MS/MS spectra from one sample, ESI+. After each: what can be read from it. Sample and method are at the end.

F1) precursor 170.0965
strong (>30%): 170.096 [C12H12N+ precursor]
medium (5-30%): 92.050 [C6H6N+ (loss of C6H6)] 93.058 [C6H7N+•]
weak (<5%): 114.128 153.070 [C12H9+ (loss of NH3)] 159.866
Interpretation: Composition C12H12N+; not identified further. Class: Benzene and substituted derivatives. RT 12.5 min.

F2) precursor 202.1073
strong (>30%): 73.029 [C3H5O2+] 130.086 [C6H12NO2+ (loss of C3H4O2)] 202.107 [C9H16NO4+ precursor]
weak (<5%): 84.081 156.102 161.082
Interpretation: Composition C9H16NO4+; not identified further. RT 12.5 min.

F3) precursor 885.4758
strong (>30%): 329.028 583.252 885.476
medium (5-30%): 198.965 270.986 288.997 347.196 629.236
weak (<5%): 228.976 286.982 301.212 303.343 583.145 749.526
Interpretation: Unassigned. RT 12.5 min.

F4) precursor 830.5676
strong (>30%): 86.097 [C5H12N+] 146.982 [C2H5NaO4P+] 184.073 647.501 [C34H73NaO7P+]
medium (5-30%): 67.055 [C5H7+] 71.074 74.097 [C4H12N+] 81.070 [C6H9+] 95.086 [C7H11+] 125.000 218.208 303.335 625.522 [C41H69O4+] 771.493
Interpretation: Composition C46H82NNaO8P+; not identified further. Class: Glycerophospholipids. RT 12.5 min.

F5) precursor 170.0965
strong (>30%): 170.096 [C12H12N+ precursor]
medium (5-30%): 92.050 [C6H6N+ (loss of C6H6)] 93.058 [C6H7N+•]
weak (<5%): 55.055 [C4H7+] 57.045 114.055 114.128 115.094 158.150
Interpretation: Composition C12H12N+; not identified further. RT 12.5 min.

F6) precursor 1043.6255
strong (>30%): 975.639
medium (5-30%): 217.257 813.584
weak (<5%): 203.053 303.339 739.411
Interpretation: Unknown. RT 12.6 min.

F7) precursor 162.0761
strong (>30%): 73.029 [C3H5O2+ (loss of C3H7NO2)] 116.071 [C5H10NO2+ (loss of CH2O2)]
medium (5-30%): 70.066 [C4H8N+ (loss of C2H4O4)]
weak (<5%): 144.065 162.076 [C6H12NO4+ precursor]
Interpretation: Composition C6H12NO4+; not identified further. RT 12.6 min.

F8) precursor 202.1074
strong (>30%): 73.029 [C3H5O2+] 130.086 [C6H12NO2+ (loss of C3H4O2)] 202.107 [C9H16NO4+ precursor]
weak (<5%): 84.081 156.102 161.082 [C7H13O4+ (loss of C2H3N)]
Interpretation: Composition C9H16NO4+; not identified further. RT 12.6 min.

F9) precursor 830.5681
strong (>30%): 86.097 [C5H12N+] 146.982 [C2H5NaO4P+] 184.073 647.504
medium (5-30%): 67.055 [C5H7+] 69.070 [C5H9+] 91.054 [C7H7+] 95.086 [C7H11+] 125.000 180.820 677.481 771.486
weak (<5%): 130.901 146.920
Interpretation: Composition C46H82NNaO8P+; not identified further. RT 12.6 min.

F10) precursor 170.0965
strong (>30%): 170.097 [C12H12N+ precursor]
medium (5-30%): 92.050 [C6H6N+ (loss of C6H6)] 93.058 [C6H7N+•]
weak (<5%): 57.045 65.039 [C5H5+] 114.128 153.070 [C12H9+ (loss of NH3)]
Interpretation: Composition C12H12N+; not identified further. RT 12.6 min.

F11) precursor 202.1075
strong (>30%): 73.029 [C3H5O2+] 130.086 [C6H12NO2+ (loss of C3H4O2)] 202.107 [C9H16NO4+ precursor]
weak (<5%): 84.081 156.102
Interpretation: Composition C9H16NO4+; not identified further. RT 12.7 min.

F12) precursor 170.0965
strong (>30%): 170.096 [C12H12N+ precursor]
medium (5-30%): 92.050 [C6H6N+ (loss of C6H6)] 93.058 [C6H7N+•]
weak (<5%): 74.953 79.924 114.128
Interpretation: Composition C12H12N+; not identified further. Class: Benzene and substituted derivatives. RT 12.7 min.

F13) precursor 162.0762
strong (>30%): 73.029 [C3H5O2+ (loss of C3H7NO2)] 116.071 [C5H10NO2+ (loss of CH2O2)]
medium (5-30%): 70.066 [C4H8N+ (loss of C2H4O4)]
weak (<5%): 162.076 [C6H12NO4+ precursor]
Interpretation: Composition C6H12NO4+; not identified further. RT 12.8 min.

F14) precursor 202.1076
strong (>30%): 73.029 [C3H5O2+] 130.086 [C6H12NO2+ (loss of C3H4O2)] 202.107 [C9H16NO4+ precursor]
weak (<5%): 84.081 156.102
Interpretation: Composition C9H16NO4+; not identified further. Class: Carboxylic acids and derivatives. RT 12.8 min.

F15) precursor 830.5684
strong (>30%): 86.097 [C5H12N+] 146.982 [C2H5NaO4P+] 184.073 647.500 [C34H73NaO7P+]
medium (5-30%): 81.070 [C6H9+] 95.086 [C7H11+] 125.000 303.309 303.346 771.501
weak (<5%): 79.055 [C6H7+] 93.070 [C7H9+] 677.479 830.564 [C46H82NNaO8P+ precursor]
Interpretation: Composition C46H82NNaO8P+; not identified further. RT 12.8 min.

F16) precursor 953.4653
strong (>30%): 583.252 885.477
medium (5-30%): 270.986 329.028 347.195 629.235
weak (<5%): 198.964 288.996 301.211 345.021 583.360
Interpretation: No annotation. RT 12.8 min.

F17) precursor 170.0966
strong (>30%): 170.096 [C12H12N+ precursor]
medium (5-30%): 92.050 [C6H6N+ (loss of C6H6)] 93.058 [C6H7N+•]
weak (<5%): 114.128 143.087 153.071 [C12H9+ (loss of NH3)] 156.816 158.888
Interpretation: Composition C12H12N+; not identified further. RT 12.8 min.

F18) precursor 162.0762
strong (>30%): 73.029 [C3H5O2+ (loss of C3H7NO2)] 116.071 [C5H10NO2+ (loss of CH2O2)]
medium (5-30%): 70.066 [C4H8N+ (loss of C2H4O4)] 162.076 [C6H12NO4+ precursor]
Interpretation: Composition C6H12NO4+; not identified further. RT 12.8 min.

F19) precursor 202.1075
strong (>30%): 73.029 [C3H5O2+] 130.086 [C6H12NO2+ (loss of C3H4O2)] 202.107 [C9H16NO4+ precursor]
weak (<5%): 84.081 156.102 161.082
Interpretation: Composition C9H16NO4+; not identified further. RT 12.9 min.

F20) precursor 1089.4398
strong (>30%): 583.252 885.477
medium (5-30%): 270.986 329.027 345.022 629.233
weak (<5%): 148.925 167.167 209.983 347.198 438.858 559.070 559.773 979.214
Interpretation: No annotation. RT 12.9 min.

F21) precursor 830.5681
strong (>30%): 86.097 [C5H12N+] 146.982 [C2H5NaO4P+] 184.073 647.500 [C34H73NaO7P+]
medium (5-30%): 125.000 303.323 625.510 771.488
weak (<5%): 60.081 67.055 [C5H7+] 71.073 81.070 [C6H9+] 93.070 95.086 [C7H11+]
Interpretation: Composition C46H82NNaO8P+; not identified further. RT 12.9 min.

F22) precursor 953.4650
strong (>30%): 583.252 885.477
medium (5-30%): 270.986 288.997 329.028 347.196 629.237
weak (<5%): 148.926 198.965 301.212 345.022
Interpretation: Unknown. RT 12.9 min.

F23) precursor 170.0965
strong (>30%): 170.096 [C12H12N+ precursor]
medium (5-30%): 92.050 [C6H6N+ (loss of C6H6)] 93.058 [C6H7N+•]
weak (<5%): 50.992 114.128 153.071 [C12H9+ (loss of NH3)] 167.895
Interpretation: Composition C12H12N+; not identified further. Class: Benzene and substituted derivatives. RT 12.9 min.

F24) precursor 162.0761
strong (>30%): 73.029 [C3H5O2+ (loss of C3H7NO2)] 116.071 [C5H10NO2+ (loss of CH2O2)]
medium (5-30%): 70.066 [C4H8N+ (loss of C2H4O4)]
weak (<5%): 162.076 [C6H12NO4+ precursor]
Interpretation: Composition C6H12NO4+; not identified further. RT 12.9 min.

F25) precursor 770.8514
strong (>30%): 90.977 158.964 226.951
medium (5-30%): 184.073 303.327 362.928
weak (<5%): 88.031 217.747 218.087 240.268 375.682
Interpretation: No confident match or formula. RT 12.9 min.

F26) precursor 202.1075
strong (>30%): 73.029 [C3H5O2+] 130.086 [C6H12NO2+ (loss of C3H4O2)] 202.107 [C9H16NO4+ precursor]
weak (<5%): 84.081 156.102
Interpretation: Composition C9H16NO4+; not identified further. RT 13.0 min.

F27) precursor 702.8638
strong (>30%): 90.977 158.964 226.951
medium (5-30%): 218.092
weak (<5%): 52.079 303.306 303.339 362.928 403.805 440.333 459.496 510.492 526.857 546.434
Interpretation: No confident match or formula. RT 13.0 min.

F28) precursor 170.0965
strong (>30%): 170.096 [C12H12N+ precursor]
medium (5-30%): 92.050 [C6H6N+ (loss of C6H6)] 93.058 [C6H7N+•]
weak (<5%): 83.084 114.128 153.069
Interpretation: Composition C12H12N+; not identified further. Class: Benzene and substituted derivatives. RT 13.0 min.

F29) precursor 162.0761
strong (>30%): 73.029 [C3H5O2+ (loss of C3H7NO2)] 116.071 [C5H10NO2+ (loss of CH2O2)]
medium (5-30%): 70.066 [C4H8N+ (loss of C2H4O4)] 162.076 [C6H12NO4+ precursor]
Interpretation: Composition C6H12NO4+; not identified further. RT 13.0 min.

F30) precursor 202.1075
strong (>30%): 73.029 [C3H5O2+] 130.086 [C6H12NO2+ (loss of C3H4O2)] 202.107 [C9H16NO4+ precursor]
weak (<5%): 84.081 156.102
Interpretation: Composition C9H16NO4+; not identified further. Class: Carboxylic acids and derivatives. RT 13.1 min.

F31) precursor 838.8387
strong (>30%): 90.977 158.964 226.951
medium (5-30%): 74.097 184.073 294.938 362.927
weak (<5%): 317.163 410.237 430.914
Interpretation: No annotation. RT 13.1 min.

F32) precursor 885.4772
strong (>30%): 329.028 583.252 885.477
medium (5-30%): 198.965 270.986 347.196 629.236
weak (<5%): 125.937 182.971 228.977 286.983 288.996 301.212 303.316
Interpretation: Unknown. RT 13.1 min.

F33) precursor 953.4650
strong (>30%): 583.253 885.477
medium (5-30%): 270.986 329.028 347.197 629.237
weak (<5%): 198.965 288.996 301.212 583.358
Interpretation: No annotation. RT 13.1 min.

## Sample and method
Species: Alaria esculenta
Instrument: Q Exactive HF
Preparation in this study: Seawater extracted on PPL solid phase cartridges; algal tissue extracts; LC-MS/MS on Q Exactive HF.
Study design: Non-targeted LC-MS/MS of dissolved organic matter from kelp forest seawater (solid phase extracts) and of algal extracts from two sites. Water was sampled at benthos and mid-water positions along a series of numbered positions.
Setting: kelp forest site 2
Material: algal tissue extract
Data set: Non-targeted Metabolomics from Kelp Forest Dissolved Organic Matter
Accession: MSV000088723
